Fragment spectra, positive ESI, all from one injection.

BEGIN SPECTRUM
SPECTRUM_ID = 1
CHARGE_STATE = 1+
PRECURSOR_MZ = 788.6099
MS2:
57.070  28 (C4H9+)
71.086  32 (C5H11+)
85.101  15 (C6H13+)
87.044  9 (C4H7O2+)
89.060  100 (C4H9O2+)
133.086  50 (C6H13O3+)
177.112  10 (C8H17O4+)
253.156  8
627.684  8
718.748  7
END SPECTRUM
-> C40H86NO13+; most likely C40H82O13 as [M+NH4]+. No structure assigned. Likely class: Organooxygen compounds. Confidence 0.97. Observed at 507 s.
Chance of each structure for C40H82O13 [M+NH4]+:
  CCCCCCCCCCCCCCCCOCCOCCOCCOCCOCCOCCOCCOCCOCCOCCOCCOCCO, p=48%
  CCCCCCCCCCCCC(CC)COCCOCCOCCOCCOCCOCCOCCOCCOCCOCCOCCOCCO, p=3%
  not listed, p=49%

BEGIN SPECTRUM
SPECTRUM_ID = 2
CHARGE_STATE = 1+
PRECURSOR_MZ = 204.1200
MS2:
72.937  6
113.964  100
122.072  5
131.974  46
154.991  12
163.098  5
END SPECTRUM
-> Unknown. Observed at 519 s.

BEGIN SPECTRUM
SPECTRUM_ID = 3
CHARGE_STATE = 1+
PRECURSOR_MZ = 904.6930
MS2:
57.070  22 (C4H9+)
71.086  24 (C5H11+)
73.065  11 (C4H9O+)
85.101  23 (C6H13+)
87.044  15 (C4H7O2+)
89.060  100 (C4H9O2+)
97.101  4 (C7H13+)
117.091  9 (C6H13O2+)
133.086  53 (C6H13O3+)
177.112  10 (C8H17O4+)
END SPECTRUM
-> C46H98NO15+; most likely C46H94O15 as [M+NH4]+. No structure assigned. Likely class: Organooxygen compounds. Confidence 0.93. Observed at 541 s.
Chance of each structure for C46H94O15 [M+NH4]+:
  CCCCCCCCCCCCCCCCCCOCCOCCOCCOCCOCCOCCOCCOCCOCCOCCOCCOCCOCCOCCO, p=49%
  not listed, p=51%

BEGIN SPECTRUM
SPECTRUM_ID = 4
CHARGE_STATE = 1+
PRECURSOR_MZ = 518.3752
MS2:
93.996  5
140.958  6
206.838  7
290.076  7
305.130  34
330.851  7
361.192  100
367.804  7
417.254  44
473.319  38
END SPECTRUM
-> Not annotated. Observed at 543 s.

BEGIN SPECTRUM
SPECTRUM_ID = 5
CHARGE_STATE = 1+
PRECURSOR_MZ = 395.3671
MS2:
69.070  21 (C5H9+)
81.070  51 (C6H9+)
95.085  40 (C7H11+)
107.086  23 (C8H11+)
109.101  23 (C8H13+)
133.101  31 (C10H13+)
145.101  56 (C11H13+)
147.117  42 (C11H15+)
159.117  54 (C12H15+)
395.367  100 (C29H47+ precursor)
END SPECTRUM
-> The ion is C29H47+. Likely class: Steroids and steroid derivatives. Confidence 0.99. Observed at 544 s.

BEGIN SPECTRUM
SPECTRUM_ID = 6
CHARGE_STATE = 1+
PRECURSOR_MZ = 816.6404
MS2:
57.070  24 (C4H9+)
71.086  24 (C5H11+)
73.065  8 (C4H9O+)
85.101  15 (C6H13+)
87.044  12 (C4H7O2+)
89.060  100 (C4H9O2+)
97.101  4
117.091  7 (C6H13O2+)
133.086  46 (C6H13O3+)
177.112  13 (C8H17O4+)
END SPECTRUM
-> C42H90NO13+; most likely C42H86O13 as [M+NH4]+. No structure assigned. Likely class: Organooxygen compounds. Confidence 0.98. Observed at 544 s.
Chance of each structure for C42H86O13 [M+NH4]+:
  CCCCCCCCCCCCCCCCCCOCCOCCOCCOCCOCCOCCOCCOCCOCCOCCOCCOCCO, p=49%
  not listed, p=51%

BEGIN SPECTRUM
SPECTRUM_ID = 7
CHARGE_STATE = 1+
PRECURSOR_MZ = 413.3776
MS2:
95.086  47 (C7H11+)
109.101  31 (C8H13+)
133.101  28 (C10H13+)
147.117  33 (C11H15+)
159.117  85 (C12H15+)
161.133  50 (C12H17+)
173.133  31 (C13H17+)
213.164  30 (C16H21+)
395.368  100 (C29H47+)
413.378  75 (C29H49O+ precursor)
END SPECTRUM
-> The ion is C29H49O+. Likely class: Steroids and steroid derivatives. Confidence 1.00. Observed at 545 s.

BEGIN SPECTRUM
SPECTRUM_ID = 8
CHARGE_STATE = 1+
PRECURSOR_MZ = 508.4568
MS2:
57.070  28 (C4H9+)
71.086  25 (C5H11+)
73.065  4
85.101  16 (C6H13+)
89.060  100
97.101  7 (C7H13+)
133.086  49
177.112  7
239.148  15 (C10H23O6+)
491.431  9 (C28H59O6+)
END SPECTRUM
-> C28H62NO6+; most likely C28H58O6 as [M+NH4]+. No structure assigned. Likely class: Organooxygen compounds. Confidence 0.93. Observed at 553 s.
Chance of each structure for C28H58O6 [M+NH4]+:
  2-[2-[2-[2-(2-octadecoxyethoxy)ethoxy]ethoxy]ethoxy]ethanol, CCCCCCCCCCCCCCCCCCOCCOCCOCCOCCOCCO, p=49%
  not listed, p=51%

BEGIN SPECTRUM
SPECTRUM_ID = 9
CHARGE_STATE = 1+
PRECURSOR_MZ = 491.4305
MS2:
57.070  28 (C4H9+)
71.086  22 (C5H11+)
85.101  11 (C6H13+)
89.060  100
97.101  6 (C7H13+)
115.085  6
133.086  37
133.961  5
216.050  5
290.299  5
END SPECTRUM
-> C28H59O6+; most likely C28H58O6 as [M+H]+. No structure assigned. Likely class: Organooxygen compounds. Confidence 0.96. Observed at 553 s.
Chance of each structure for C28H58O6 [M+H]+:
  2-[2-[2-[2-(2-octadecoxyethoxy)ethoxy]ethoxy]ethoxy]ethanol, CCCCCCCCCCCCCCCCCCOCCOCCOCCOCCOCCO, p=30%
  CCCCCCC(C)CCCCCCCCCCOCCOCCOCCOCCOCCO (in silico), p=3%
  not listed, p=67%

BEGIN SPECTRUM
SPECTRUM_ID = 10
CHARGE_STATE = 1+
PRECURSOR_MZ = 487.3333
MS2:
57.070  11 (C4H9+)
263.083  32 (C14H16O3P+)
319.145  47 (C18H24O3P+)
320.149  4
375.208  100 (C22H32O3P+)
376.212  5
431.271  30 (C26H40O3P+)
432.275  4
487.333  4 (C30H48O3P+ precursor)
END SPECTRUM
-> C30H48O3P+; most likely C30H47O3P as [M+H]+. No structure assigned. Likely class: Benzene and substituted derivatives. Confidence 0.97. Observed at 554 s.
Chance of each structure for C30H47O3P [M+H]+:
  CCP(=O)(Oc1ccc(C(C)(C)C)cc1C(C)(C)C)Oc1ccc(C(C)(C)C)cc1C(C)(C)C (in silico), p=8%
  bis(2,4-ditert-butyl-6-methylphenyl) hydrogen phosphite, Cc1cc(C(C)(C)C)cc(C(C)(C)C)c1OP(O)Oc1c(C)cc(C(C)(C)C)cc1C(C)(C)C, p=6%
  bis(2,4-ditert-butylphenyl) ethyl phosphite, CCOP(Oc1ccc(C(C)(C)C)cc1C(C)(C)C)Oc1ccc(C(C)(C)C)cc1C(C)(C)C, p=4%
  bis(2,6-ditert-butyl-4-methylphenyl) hydrogen phosphite, Cc1cc(C(C)(C)C)c(OP(O)Oc2c(C(C)(C)C)cc(C)cc2C(C)(C)C)c(C(C)(C)C)c1, p=4%
  not listed, p=78%

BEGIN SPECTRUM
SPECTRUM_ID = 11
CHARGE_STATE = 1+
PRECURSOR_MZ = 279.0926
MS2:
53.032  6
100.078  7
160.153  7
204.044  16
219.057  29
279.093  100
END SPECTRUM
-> No confident match or formula. Observed at 572 s.

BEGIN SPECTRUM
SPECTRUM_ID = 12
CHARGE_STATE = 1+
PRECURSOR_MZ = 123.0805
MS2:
67.055  3 (C5H7+)
81.070  11 (C6H9+)
85.972  3
95.086  6 (C7H11+)
111.068  2
123.080  100 (C8H11O+ precursor)
END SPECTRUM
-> C8H11O+; most likely C8H10O as [M+H]+. No structure assigned. Confidence 0.97. Observed at 588 s.
Chance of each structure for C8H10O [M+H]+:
  4-Ethylphenol, CCc1ccc(O)cc1, p=10%
  2-Phenylethanol, OCCc1ccccc1, p=4%
  2-Methylbenzyl alcohol, Cc1ccccc1CO, p=3%
  2,6-Xylenol, Cc1cccc(C)c1O, p=3%
  not listed, p=80%

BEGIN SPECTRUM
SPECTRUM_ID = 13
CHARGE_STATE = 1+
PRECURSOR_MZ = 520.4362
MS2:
57.070  20 (C4H9+)
71.086  5 (C5H11+)
149.060  18 (C9H9O2+)
177.055  100 (C10H9O3+)
204.231  5
207.086  4
209.031  5
233.117  5 (C14H17O3+)
339.888  5
477.810  5
END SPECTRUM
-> C32H58NO4+; most likely C32H54O4 as [M+NH4]+. No structure assigned. Confidence 0.98. Observed at 603 s.

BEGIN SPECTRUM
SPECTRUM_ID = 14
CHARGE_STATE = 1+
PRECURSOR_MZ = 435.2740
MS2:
51.986  5
52.031  5
71.075  6
71.086  12 (C5H11+)
76.951  6
140.167  8
193.013  100 (C9H5O5+)
305.137  69
END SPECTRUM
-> C25H39O6+; most likely C25H38O6 as [M+H]+. No structure assigned. Likely class: Benzene and substituted derivatives. Confidence 0.96. Observed at 609 s.
Chance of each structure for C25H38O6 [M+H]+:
  2,5-bis(2-ethylhexoxycarbonyl)benzoic acid, CCCCC(CC)COC(=O)c1ccc(C(=O)OCC(CC)CCCC)c(C(=O)O)c1, p=10%
  2,4-Di-(2-ethylhexyl) trimellitate, CCCCC(CC)COC(=O)c1ccc(C(=O)O)c(C(=O)OCC(CC)CCCC)c1, p=6%
  3,4-bis(2-ethylhexoxycarbonyl)benzoic acid, CCCCC(CC)COC(=O)c1ccc(C(=O)O)cc1C(=O)OCC(CC)CCCC, p=6%
  2,5-bis(octoxycarbonyl)benzoic acid, CCCCCCCCOC(=O)c1ccc(C(=O)OCCCCCCCC)c(C(=O)O)c1, p=4%
  not listed, p=74%

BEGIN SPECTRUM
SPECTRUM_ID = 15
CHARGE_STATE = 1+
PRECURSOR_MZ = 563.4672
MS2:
111.044  3
153.055  10 (C8H9O3+)
181.050  8 (C9H9O4+)
191.107  8 (C12H15O2+)
209.117  100 (C12H17O3+)
210.121  7
237.112  54 (C13H17O4+)
293.176  4
END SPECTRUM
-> The ion is C35H63O5+. Confidence 0.98. Observed at 619 s.

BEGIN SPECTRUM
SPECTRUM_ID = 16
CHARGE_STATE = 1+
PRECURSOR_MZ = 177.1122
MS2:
89.060  100 (C4H9O2+)
93.045  7
108.056  9
134.071  27
135.066  10
136.050  8
149.071  7
149.082  8
150.066  9
177.113  28 (C8H17O4+ precursor)
END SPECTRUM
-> The ion is C8H17O4+. Confidence 0.97. Observed at 702 s.

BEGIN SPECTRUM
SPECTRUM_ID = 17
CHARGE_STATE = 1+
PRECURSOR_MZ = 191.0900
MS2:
107.060  9 (C6H7N2+)
108.056  9 (C5H6N3+)
148.087  18 (C8H10N3+)
149.071  13 (C8H9N2O+)
149.083  33 (C7H9N4+)
150.067  28 (C7H8N3O+)
151.062  9 (C6H7N4O+)
173.083  8 (C9H9N4+)
174.067  9 (C9H8N3O+)
191.094  100 (C9H11N4O+ precursor)
END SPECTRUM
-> The ion is C9H11N4O+. Confidence 0.91. Observed at 702 s.

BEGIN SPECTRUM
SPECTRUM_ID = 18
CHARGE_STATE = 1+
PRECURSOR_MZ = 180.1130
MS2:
121.076  19 (C7H9N2+)
135.092  16 (C8H11N2+)
138.066  12 (C6H8N3O+)
138.102  36 (C7H12N3+)
139.086  23 (C7H11N2O+)
162.066  16
162.103  16 (C9H12N3+)
163.087  21 (C9H11N2O+)
164.082  38 (C8H10N3O+)
180.113  100 (C9H14N3O+ precursor)
END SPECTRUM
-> The ion is C9H14N3O+. Confidence 0.99. Observed at 704 s.

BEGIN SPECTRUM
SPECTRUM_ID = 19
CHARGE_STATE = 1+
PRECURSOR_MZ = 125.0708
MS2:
83.061  3 (C4H7N2+)
84.044  38 (C4H6NO+)
107.060  2 (C6H7N2+)
125.071  100 (C6H9N2O+ precursor)
END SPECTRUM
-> The ion is C6H9N2O+. Confidence 1.00. Observed at 705 s.

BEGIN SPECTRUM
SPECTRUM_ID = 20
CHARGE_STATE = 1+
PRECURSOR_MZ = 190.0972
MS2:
107.060  9 (C6H7N2+)
108.056  7 (C5H6N3+)
148.087  23 (C8H10N3+)
149.071  7 (C8H9N2O+)
149.083  15 (C9H11NO+•)
162.103  4 (C9H12N3+)
172.087  10 (C10H10N3+)
173.082  11
174.078  4 (C10H10N2O+•)
190.098  100 (C10H12N3O+ precursor)
END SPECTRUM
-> The ion is C10H12N3O+. Confidence 1.00. Observed at 706 s.

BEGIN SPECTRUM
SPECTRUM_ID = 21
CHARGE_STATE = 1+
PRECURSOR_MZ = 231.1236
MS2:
124.087  12 (C6H10N3+)
148.087  45 (C8H10N3+)
149.071  43 (C8H9N2O+)
149.082  39 (C7H9N4+)
172.087  14 (C10H10N3+)
173.083  18 (C9H9N4+)
188.118  14 (C11H14N3+)
189.114  58 (C10H13N4+)
190.095  32
231.124  100 (C12H15N4O+ precursor)
END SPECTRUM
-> The ion is C12H15N4O+. Confidence 0.99. Observed at 707 s.

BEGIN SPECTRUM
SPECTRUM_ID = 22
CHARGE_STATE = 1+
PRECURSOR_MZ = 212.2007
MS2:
55.055  20 (C4H7+)
57.070  10 (C4H9+)
60.045  36 (C2H6NO+)
69.070  21 (C5H9+)
83.086  59 (C6H11+)
97.101  58 (C7H13+)
141.055  13
153.164  17 (C11H21+)
170.190  76 (C11H24N+)
212.201  100 (C13H26NO+ precursor)
END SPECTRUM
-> The ion is C13H26NO+. Confidence 1.00. Observed at 709 s.

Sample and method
Species: Homo sapiens
Mass spectrometer: Q Exactive
Time: 16:00 h
Material: saliva
Extract: 80% methanol
Study: SEED - Saliva Dataset
Tags: saliva, human, SEED
